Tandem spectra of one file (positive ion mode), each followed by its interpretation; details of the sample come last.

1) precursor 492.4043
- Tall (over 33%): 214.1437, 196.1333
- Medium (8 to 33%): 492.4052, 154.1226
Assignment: Tentative composition C30H54NO4+. Confidence 0.85. RT = 370 s.
Peaks:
m/z 492.4052 precursor
m/z 214.1437 C11H20NO3+
m/z 196.1333 C11H18NO2+
m/z 154.1226 C9H16NO+

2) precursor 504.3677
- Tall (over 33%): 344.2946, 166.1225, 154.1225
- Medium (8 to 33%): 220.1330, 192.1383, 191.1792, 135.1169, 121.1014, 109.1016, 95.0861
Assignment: Ion formula C30H50NO5+; adduct and structure open. Confidence 0.99. RT = 375 s.
Peaks:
m/z 344.2946 C23H38NO+ (C7H12O4 lost)
m/z 220.1330 C13H18NO2+
m/z 192.1383 C12H18NO+
m/z 191.1792 C14H23+
m/z 166.1225 C10H16NO+
m/z 154.1225 C9H16NO+
m/z 135.1169 C10H15+
m/z 121.1014 C9H13+
m/z 109.1016 C8H13+
m/z 95.0861 C7H11+

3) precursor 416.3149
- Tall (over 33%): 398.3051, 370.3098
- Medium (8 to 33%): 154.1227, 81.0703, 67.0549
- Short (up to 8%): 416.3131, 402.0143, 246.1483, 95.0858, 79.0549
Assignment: Ion formula C26H42NO3+; adduct and structure open. Confidence 0.98. RT = 375 s.
Peaks:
m/z 416.3131 precursor
m/z 398.3051 C26H40NO2+ (H2O lost)
m/z 370.3098 C25H40NO+ (CH2O2 lost)
m/z 246.1483 C15H20NO2+ (C11H22O lost)
m/z 154.1227 C9H16NO+
m/z 95.0858 C7H11+
m/z 81.0703 C6H9+
m/z 79.0549 C6H7+
m/z 67.0549 C5H7+

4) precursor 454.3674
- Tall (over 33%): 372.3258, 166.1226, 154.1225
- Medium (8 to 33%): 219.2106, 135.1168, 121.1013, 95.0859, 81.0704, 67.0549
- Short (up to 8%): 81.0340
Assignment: Ion formula C30H48NO2+; adduct and structure open. Confidence 0.99. RT = 376 s.
Peaks:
m/z 372.3258 C25H42NO+ (C5H6O lost)
m/z 219.2106 C16H27+
m/z 166.1226 C10H16NO+
m/z 154.1225 C9H16NO+
m/z 135.1168 C10H15+
m/z 121.1013 C9H13+
m/z 95.0859 C7H11+
m/z 81.0704 C6H9+
m/z 81.0340 C5H5O+
m/z 67.0549 C5H7+

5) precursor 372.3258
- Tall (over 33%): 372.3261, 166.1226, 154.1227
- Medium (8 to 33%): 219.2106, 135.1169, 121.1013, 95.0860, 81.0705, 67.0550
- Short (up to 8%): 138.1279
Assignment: Ion formula C25H42NO+; adduct and structure open. Confidence 0.99. May be an in-source fragment of scan 4. RT = 376 s.
Peaks:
m/z 372.3261 precursor
m/z 219.2106 C16H27+ (C9H15NO lost)
m/z 166.1226 C10H16NO+
m/z 154.1227 C9H16NO+
m/z 138.1279 C9H16N+
m/z 135.1169 C10H15+
m/z 121.1013 C9H13+
m/z 95.0860 C7H11+
m/z 81.0705 C6H9+
m/z 67.0550 C5H7+

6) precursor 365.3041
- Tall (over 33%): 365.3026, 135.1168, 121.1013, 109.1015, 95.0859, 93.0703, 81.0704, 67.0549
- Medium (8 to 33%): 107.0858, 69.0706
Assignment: Ion formula C23H41O3+; adduct and structure open. Confidence 1.00. RT = 377 s.
Peaks:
m/z 365.3026 precursor
m/z 135.1168 C10H15+
m/z 121.1013 C9H13+
m/z 109.1015 C8H13+
m/z 107.0858 C8H11+
m/z 95.0859 C7H11+
m/z 93.0703 C7H9+
m/z 81.0704 C6H9+
m/z 69.0706 C5H9+
m/z 67.0549 C5H7+

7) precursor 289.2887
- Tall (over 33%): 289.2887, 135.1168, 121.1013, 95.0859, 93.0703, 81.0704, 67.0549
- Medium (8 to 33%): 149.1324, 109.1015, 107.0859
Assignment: Ion formula C21H37+; adduct and structure open. Confidence 1.00. RT = 379 s.
Peaks:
m/z 289.2887 precursor
m/z 149.1324 C11H17+ (C10H20 lost)
m/z 135.1168 C10H15+ (C11H22 lost)
m/z 121.1013 C9H13+ (C12H24 lost)
m/z 109.1015 C8H13+ (C13H24 lost)
m/z 107.0859 C8H11+ (C13H26 lost)
m/z 95.0859 C7H11+ (C14H26 lost)
m/z 93.0703 C7H9+ (C14H28 lost)
m/z 81.0704 C6H9+
m/z 67.0549 C5H7+

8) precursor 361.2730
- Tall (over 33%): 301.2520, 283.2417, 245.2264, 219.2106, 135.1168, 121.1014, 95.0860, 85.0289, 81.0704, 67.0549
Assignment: Ion formula C23H37O3+; adduct and structure open. Confidence 1.00. RT = 380 s.
Peaks:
m/z 301.2520 C21H33O+ (C2H4O2 lost)
m/z 283.2417 C21H31+ (C2H6O3 lost)
m/z 245.2264 C18H29+ (C5H8O3 lost)
m/z 219.2106 C16H27+ (C7H10O3 lost)
m/z 135.1168 C10H15+
m/z 121.1014 C9H13+
m/z 95.0860 C7H11+
m/z 85.0289 C4H5O2+
m/z 81.0704 C6H9+
m/z 67.0549 C5H7+

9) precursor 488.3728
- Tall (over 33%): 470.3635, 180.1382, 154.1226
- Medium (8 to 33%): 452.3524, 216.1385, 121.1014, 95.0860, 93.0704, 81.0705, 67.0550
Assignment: Ion formula C30H50NO4+; adduct and structure open. Confidence 1.00. RT = 381 s.
Peaks:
m/z 470.3635 C30H48NO3+ (H2O lost)
m/z 452.3524 C30H46NO2+ (2 H2O lost)
m/z 216.1385 C14H18NO+
m/z 180.1382 C11H18NO+
m/z 154.1226 C9H16NO+
m/z 121.1014 C9H13+
m/z 95.0860 C7H11+
m/z 93.0704 C7H9+
m/z 81.0705 C6H9+
m/z 67.0550 C5H7+

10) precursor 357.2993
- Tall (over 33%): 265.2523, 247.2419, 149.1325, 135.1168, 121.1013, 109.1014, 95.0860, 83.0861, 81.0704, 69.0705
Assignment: [M+H]+ of MG 18:1, C21H40O4. Confidence 0.97. RT = 384 s.
Peaks:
m/z 265.2523 C18H33O+ (C3H8O3 lost)
m/z 247.2419 C18H31+ (C3H10O4 lost)
m/z 149.1325 C11H17+
m/z 135.1168 C10H15+
m/z 121.1013 C9H13+
m/z 109.1014 C8H13+
m/z 95.0860 C7H11+
m/z 83.0861 C6H11+
m/z 81.0704 C6H9+
m/z 69.0705 C5H9+

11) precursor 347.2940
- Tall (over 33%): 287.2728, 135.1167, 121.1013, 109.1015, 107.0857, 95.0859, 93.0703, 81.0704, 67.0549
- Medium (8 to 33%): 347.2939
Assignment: Ion formula C23H39O2+; adduct and structure open. Confidence 0.99. RT = 385 s.
Peaks:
m/z 347.2939 precursor
m/z 287.2728 C21H35+ (C2H4O2 lost)
m/z 135.1167 C10H15+
m/z 121.1013 C9H13+
m/z 109.1015 C8H13+
m/z 107.0857 C8H11+
m/z 95.0859 C7H11+
m/z 93.0703 C7H9+
m/z 81.0704 C6H9+
m/z 67.0549 C5H7+

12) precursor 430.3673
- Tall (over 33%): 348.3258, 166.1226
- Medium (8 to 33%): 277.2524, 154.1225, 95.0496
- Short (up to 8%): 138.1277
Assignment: Ion formula C28H48NO2+; adduct and structure open. Confidence 0.99. RT = 388 s.
Peaks:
m/z 348.3258 C23H42NO+ (C5H6O lost)
m/z 277.2524 C19H33O+ (C9H15NO lost)
m/z 166.1226 C10H16NO+
m/z 154.1225 C9H16NO+
m/z 95.0496 C6H7O+

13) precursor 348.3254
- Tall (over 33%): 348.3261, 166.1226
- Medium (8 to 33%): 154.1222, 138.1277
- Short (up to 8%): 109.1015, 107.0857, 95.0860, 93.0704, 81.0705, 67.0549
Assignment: Ion formula C23H42NO+; adduct and structure open. Confidence 0.96. Co-elutes with scan 12, which gives this ion as a fragment: possibly formed in the source. RT = 389 s.
Peaks:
m/z 348.3261 precursor
m/z 166.1226 C10H16NO+ (C13H26 lost)
m/z 154.1222 C9H16NO+ (C14H26 lost)
m/z 138.1277 C9H16N+
m/z 109.1015 C8H13+
m/z 107.0857 C8H11+
m/z 95.0860 C7H11+
m/z 81.0705 C6H9+
m/z 67.0549 C5H7+

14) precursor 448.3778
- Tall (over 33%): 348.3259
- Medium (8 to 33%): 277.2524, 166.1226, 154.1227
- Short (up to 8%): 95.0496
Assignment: Tentative composition C28H50NO3+. Confidence 0.60. RT = 389 s.
Peaks:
m/z 348.3259 C23H42NO+ (C5H8O2 lost)
m/z 277.2524 C19H33O+ (C9H17NO2 lost)
m/z 166.1226 C10H16NO+
m/z 154.1227 C9H16NO+
m/z 95.0496 C6H7O+

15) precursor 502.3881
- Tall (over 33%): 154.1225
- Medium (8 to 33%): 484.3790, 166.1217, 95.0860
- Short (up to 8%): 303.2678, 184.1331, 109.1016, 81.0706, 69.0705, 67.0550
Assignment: Ion formula C31H52NO4+; adduct and structure open. Confidence 0.96. RT = 390 s.
Peaks:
m/z 484.3790 C31H50NO3+ (H2O lost)
m/z 303.2678 C21H35O+ (C10H17NO3 lost)
m/z 184.1331 C10H18NO2+
m/z 154.1225 C9H16NO+
m/z 109.1016 C8H13+
m/z 95.0860 C7H11+
m/z 81.0706 C6H9+
m/z 69.0705 C5H9+
m/z 67.0550 C5H7+

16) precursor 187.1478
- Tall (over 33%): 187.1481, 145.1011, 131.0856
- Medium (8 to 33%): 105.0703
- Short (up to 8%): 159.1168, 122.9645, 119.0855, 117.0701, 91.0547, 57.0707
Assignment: Ion formula C14H19+; adduct and structure open. Confidence 0.99. RT = 391 s.
Peaks:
m/z 187.1481 precursor
m/z 159.1168 C12H15+ (C2H4 lost)
m/z 145.1011 C11H13+ (C3H6 lost)
m/z 131.0856 C10H11+ (C4H8 lost)
m/z 119.0855 C9H11+ (C5H8 lost)
m/z 117.0701 C9H9+ (C5H10 lost)
m/z 105.0703 C8H9+ (C6H10 lost)
m/z 91.0547 C7H7+ (C7H12 lost)
m/z 57.0707 C4H9+ (C10H10 lost)

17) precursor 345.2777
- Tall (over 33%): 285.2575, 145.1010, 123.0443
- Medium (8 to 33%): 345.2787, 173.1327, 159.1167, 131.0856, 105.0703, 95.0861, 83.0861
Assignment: Ion formula C23H37O2+; adduct and structure open. Confidence 0.99. RT = 393 s.
Peaks:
m/z 345.2787 precursor
m/z 285.2575 C21H33+ (C2H4O2 lost)
m/z 173.1327 C13H17+ (C10H20O2 lost)
m/z 159.1167 C12H15+ (C11H22O2 lost)
m/z 145.1010 C11H13+
m/z 131.0856 C10H11+
m/z 123.0443 C7H7O2+
m/z 105.0703 C8H9+
m/z 95.0861 C7H11+
m/z 83.0861 C6H11+

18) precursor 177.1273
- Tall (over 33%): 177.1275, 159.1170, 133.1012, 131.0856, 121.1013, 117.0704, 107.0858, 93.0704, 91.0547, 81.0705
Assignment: Ion formula C12H17O+; adduct and structure open. Confidence 1.00. RT = 395 s.
Peaks:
m/z 177.1275 precursor
m/z 159.1170 C12H15+ (H2O lost)
m/z 133.1012 C10H13+ (C2H4O lost)
m/z 131.0856 C10H11+ (C2H6O lost)
m/z 121.1013 C9H13+ (C3H4O lost)
m/z 117.0704 C9H9+ (C3H8O lost)
m/z 107.0858 C8H11+ (C4H6O lost)
m/z 93.0704 C7H9+ (C5H8O lost)
m/z 91.0547 C7H7+ (C5H10O lost)
m/z 81.0705 C6H9+ (C6H8O lost)

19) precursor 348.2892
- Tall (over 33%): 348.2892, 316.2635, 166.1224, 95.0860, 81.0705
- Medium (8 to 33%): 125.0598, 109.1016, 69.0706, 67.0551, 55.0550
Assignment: Ion formula C22H38NO2+; adduct and structure open. Confidence 0.98. RT = 396 s.
Peaks:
m/z 348.2892 precursor
m/z 316.2635 C21H34NO+ (CH4O lost)
m/z 166.1224 C10H16NO+ (C12H22O lost)
m/z 125.0598 C7H9O2+
m/z 109.1016 C8H13+
m/z 95.0860 C7H11+
m/z 81.0705 C6H9+
m/z 69.0706 C5H9+
m/z 67.0551 C5H7+
m/z 55.0550 C4H7+

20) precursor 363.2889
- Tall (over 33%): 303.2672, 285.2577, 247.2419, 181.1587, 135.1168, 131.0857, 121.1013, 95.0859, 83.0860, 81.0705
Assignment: Ion formula C23H39O3+; adduct and structure open. Confidence 0.95. RT = 396 s.
Peaks:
m/z 285.2577 C21H33+ (C2H6O3 lost)
m/z 247.2419 C18H31+ (C5H8O3 lost)
m/z 181.1587 C12H21O+ (C11H18O2 lost)
m/z 135.1168 C10H15+
m/z 131.0857 C10H11+
m/z 121.1013 C9H13+
m/z 95.0859 C7H11+
m/z 83.0860 C6H11+
m/z 81.0705 C6H9+

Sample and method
Sample origin: Homo sapiens
Instrument: Q Exactive
Extract: methanol-water (1:1)
Material: feces
Time: visit T3
Method: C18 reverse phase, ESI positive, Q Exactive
Clinical group: rheumatoid arthritis
Treatment: anti-inflammatory diet
Study: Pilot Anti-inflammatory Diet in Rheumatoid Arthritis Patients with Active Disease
